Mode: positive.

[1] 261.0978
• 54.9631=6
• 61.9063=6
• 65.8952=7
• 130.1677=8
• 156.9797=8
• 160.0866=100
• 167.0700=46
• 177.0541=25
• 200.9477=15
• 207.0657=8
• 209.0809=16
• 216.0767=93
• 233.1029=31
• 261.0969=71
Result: Likely formula C12H12N4O3 ([M+H]+, ion C12H13N4O3+). Confidence 0.73. RT 1.8 min.
Assigned peaks: 160.0866: C9H10N3+ (loss of C3H3NO3) | 167.0700: C9H11O3+ (loss of C3H2N4) | 177.0541: C10H9O3+ (loss of C2H4N4) | 207.0657: C12H7N4+ (loss of 3 H2O) | 216.0767: C11H10N3O2+ (loss of CH3NO) | 233.1029: C11H13N4O2+ (loss of CO) | 261.0969: C12H13N4O3+ precursor

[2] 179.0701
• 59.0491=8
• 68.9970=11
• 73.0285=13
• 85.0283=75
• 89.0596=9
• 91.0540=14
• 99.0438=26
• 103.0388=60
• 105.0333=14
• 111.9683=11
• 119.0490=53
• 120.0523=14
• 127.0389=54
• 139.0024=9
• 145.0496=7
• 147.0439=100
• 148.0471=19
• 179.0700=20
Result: The ion is C10H11O3+. Confidence 1.00. RT 1.8 min.
Assigned peaks: 59.0491: C3H7O+ (loss of C7H4O2) | 68.9970: C3HO2+ (loss of C7H10O) | 73.0285: C3H5O2+ (loss of C7H6O) | 85.0283: C4H5O2+ (loss of C6H6O) | 91.0540: C7H7+ (loss of C3H4O3) | 99.0438: C5H7O2+ (loss of C5H4O) | 103.0388: C4H7O3+ (loss of C6H4) | 105.0333: C7H5O+ (loss of C3H6O2) | 119.0490: C8H7O+ (loss of C2H4O2) | 127.0389: C6H7O3+ (loss of C4H4) | 147.0439: C9H7O2+ (loss of CH4O) | 179.0700: C10H11O3+ precursor

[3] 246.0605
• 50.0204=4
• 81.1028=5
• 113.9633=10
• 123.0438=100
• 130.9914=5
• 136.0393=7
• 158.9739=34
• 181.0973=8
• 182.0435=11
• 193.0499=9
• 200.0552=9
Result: The ion is C9H12NO7+. Another ion of the same compound would help confirm this. Confidence 0.97. RT 1.8 min.
Assigned peaks: 123.0438: C7H7O2+ (loss of C2H5NO5) | 136.0393: C7H6NO2+ (loss of C2H6O5) | 182.0435: C8H8NO4+ (loss of CH2O2 + H2O) | 200.0552: C8H10NO5+ (loss of CH2O2)

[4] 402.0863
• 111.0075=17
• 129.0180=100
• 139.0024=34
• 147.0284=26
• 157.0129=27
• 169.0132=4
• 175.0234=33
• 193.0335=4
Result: Likely formula C12H16O14 ([M+NH4]+, ion C12H20NO14+). Class: Carboxylic acids and derivatives. Confidence 0.97. RT 1.8 min.
Assigned peaks: 111.0075: C5H3O3+ | 129.0180: C5H5O4+ | 147.0284: C5H7O5+ | 157.0129: C6H5O5+ | 175.0234: C6H7O6+

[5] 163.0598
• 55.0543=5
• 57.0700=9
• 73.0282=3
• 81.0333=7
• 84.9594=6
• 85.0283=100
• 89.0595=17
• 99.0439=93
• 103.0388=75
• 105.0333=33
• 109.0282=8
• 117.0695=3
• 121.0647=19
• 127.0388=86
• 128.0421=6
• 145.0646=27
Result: The ion is C6H11O5+. Confidence 1.00. RT 1.8 min.
Assigned peaks: 55.0543: C4H7+ (loss of C2H4O5) | 57.0700: C4H9+ (loss of C2H2O5) | 81.0333: C5H5O+ (loss of CH6O4) | 85.0283: C4H5O2+ (loss of C2H6O3) | 89.0595: C4H9O2+ (loss of C2H2O3) | 99.0439: C5H7O2+ (loss of CH2O2 + H2O) | 103.0388: C4H7O3+ (loss of C2H4O2) | 109.0282: C6H5O2+ (loss of 3 H2O) | 127.0388: C6H7O3+ (loss of 2 H2O)

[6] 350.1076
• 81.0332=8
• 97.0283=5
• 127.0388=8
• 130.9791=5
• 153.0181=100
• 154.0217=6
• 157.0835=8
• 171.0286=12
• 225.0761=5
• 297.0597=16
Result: Likely formula C13H16O10 ([M+NH4]+, ion C13H20NO10+). Class: Benzene and substituted derivatives. Confidence 0.97. RT 1.9 min.
Chance of each structure for C13H16O10 [M+NH4]+: 6-O-galloyl-glucose, O=C(OCC1OC(O)C(O)C(O)C1O)c1cc(O)c(O)c(O)c1 17% | 6-O-Galloylglucose, O=CC(O)C(O)C(O)C(O)COC(=O)c1cc(O)c(O)c(O)c1 4% | not listed 79%
Assigned peaks: 81.0332: C5H5O+ | 97.0283: C5H5O2+ | 127.0388: C6H7O3+ | 153.0181: C7H5O4+ (loss of C6H15NO6) | 171.0286: C7H7O5+ (loss of C6H13NO5) | 225.0761: C11H13O5+ (loss of C2H7NO5) | 297.0597: C13H13O8+ (loss of 2 H2O + NH3)

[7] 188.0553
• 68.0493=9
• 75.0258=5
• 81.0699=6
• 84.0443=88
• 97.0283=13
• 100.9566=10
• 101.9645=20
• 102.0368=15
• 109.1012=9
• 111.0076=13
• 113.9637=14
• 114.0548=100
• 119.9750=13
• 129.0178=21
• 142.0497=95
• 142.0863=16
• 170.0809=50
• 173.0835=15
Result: The ion is C7H10NO5+. Confidence 0.99. RT 1.9 min.
Assigned peaks: 68.0493: C4H6N+ (loss of C3H4O5) | 81.0699: C6H9+ (loss of CHNO5) | 84.0443: C4H6NO+ (loss of C3H4O4) | 97.0283: C5H5O2+ (loss of C2H5NO3) | 111.0076: C5H3O3+ (loss of C2H7NO2) | 114.0548: C5H8NO2+ (loss of C2H2O3) | 129.0178: C5H5O4+ (loss of C2H5NO) | 142.0497: C6H8NO3+ (loss of CH2O2)

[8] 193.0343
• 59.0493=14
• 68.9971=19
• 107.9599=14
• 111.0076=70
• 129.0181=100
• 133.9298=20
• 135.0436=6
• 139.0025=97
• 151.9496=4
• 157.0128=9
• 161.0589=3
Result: Level 3: C6H8O7 | [M+H]+ | Citric acid or isomer | O=C(O)CC(O)(CC(=O)O)C(=O)O. RT 2.0 min.
Assigned peaks: 68.9971: C3HO2+ (loss of C3H8O5) | 111.0076: C5H3O3+ (loss of CH6O4) | 129.0181: C5H5O4+ (loss of CH2O2 + H2O) | 157.0128: C6H5O5+ (loss of 2 H2O)

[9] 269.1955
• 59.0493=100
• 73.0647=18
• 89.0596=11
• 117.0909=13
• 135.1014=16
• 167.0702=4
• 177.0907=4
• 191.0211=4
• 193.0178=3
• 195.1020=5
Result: The ion is C12H29O6+. Class: Organooxygen compounds. Confidence 0.98. RT 2.1 min.
Assigned peaks: 59.0493: C3H7O+ | 73.0647: C4H9O+ (loss of C8H20O5) | 89.0596: C4H9O2+ (loss of C8H20O4) | 117.0909: C6H13O2+ (loss of C6H16O4) | 135.1014: C6H15O3+ (loss of C6H14O3)

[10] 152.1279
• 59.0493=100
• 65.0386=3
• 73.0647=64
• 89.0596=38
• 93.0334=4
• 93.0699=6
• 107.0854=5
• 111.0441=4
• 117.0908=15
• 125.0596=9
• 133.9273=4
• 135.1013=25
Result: Likely formula C6H14O3 ([M+NH4]+, ion C6H18NO3+). Class: Organooxygen compounds. Confidence 0.93. RT 2.2 min.
Assigned peaks: 59.0493: C3H7O+ (loss of C3H11NO2) | 73.0647: C4H9O+ (loss of C2H9NO2) | 89.0596: C4H9O2+ (loss of C2H9NO) | 117.0908: C6H13O2+ (loss of H2O + NH3) | 135.1013: C6H15O3+ (loss of NH3)

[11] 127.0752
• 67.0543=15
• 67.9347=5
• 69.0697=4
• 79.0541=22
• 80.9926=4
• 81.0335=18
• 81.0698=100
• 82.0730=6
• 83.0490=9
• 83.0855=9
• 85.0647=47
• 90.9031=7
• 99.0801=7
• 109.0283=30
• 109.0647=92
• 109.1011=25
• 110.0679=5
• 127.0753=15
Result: Likely formula C7H10O2 ([M+H]+, ion C7H11O2+). Confidence 0.74. RT 2.3 min.
Chance of each structure for C7H10O2 [M+H]+: 2-oxohept-3-enal, CCCC=CC(=O)C=O 8% | 5-propylfuran-3-one, CCCC1=CC(=O)CO1 6% | 2-propylbut-2-enedial, CCCC(C=O)=CC=O 4% | 4-oxohept-2-enal, CCCC(=O)C=CC=O 4% | not listed 78%
Assigned peaks: 67.0543: C5H7+ (loss of C2H4O2) | 69.0697: C5H9+ (loss of C2H2O2) | 79.0541: C6H7+ (loss of CH4O2) | 81.0335: C5H5O+ (loss of C2H6O) | 81.0698: C6H9+ (loss of CH2O2) | 83.0490: C5H7O+ (loss of C2H4O) | 83.0855: C6H11+ (loss of CO2) | 85.0647: C5H9O+ (loss of C2H2O) | 99.0801: C6H11O+ (loss of CO) | 109.0647: C7H9O+ (loss of H2O) | 127.0753: C7H11O2+ precursor

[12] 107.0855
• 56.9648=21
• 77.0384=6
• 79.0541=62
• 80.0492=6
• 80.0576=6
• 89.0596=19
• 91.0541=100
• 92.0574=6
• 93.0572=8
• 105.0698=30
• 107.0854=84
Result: The ion is C8H11+. Confidence 1.00. RT 2.4 min.
Chance of each structure for C8H12O [M+H-H2O]+: 2,5-dimethylcyclohexa-2,4-dien-1-ol, CC1=CC=C(C)C(O)C1 7% | 1,5-dimethylcyclohexa-2,4-dien-1-ol, CC1=CC=CC(C)(O)C1 6% | 1,4-dimethylcyclohexa-2,4-dien-1-ol, CC1=CCC(C)(O)C=C1 5% | not listed 82%
Assigned peaks: 77.0384: C6H5+ (loss of C2H6) | 79.0541: C6H7+ (loss of C2H4) | 91.0541: C7H7+ (loss of CH4) | 107.0854: C8H11+ precursor

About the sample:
The study covers: Aspergillaceae sp., Meruliaceae sp.
Mass spectrometer: Q Exactive Plus
Run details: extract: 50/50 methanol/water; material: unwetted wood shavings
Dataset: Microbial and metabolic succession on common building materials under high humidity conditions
Tags: metabolomics, built environment, wood
Repository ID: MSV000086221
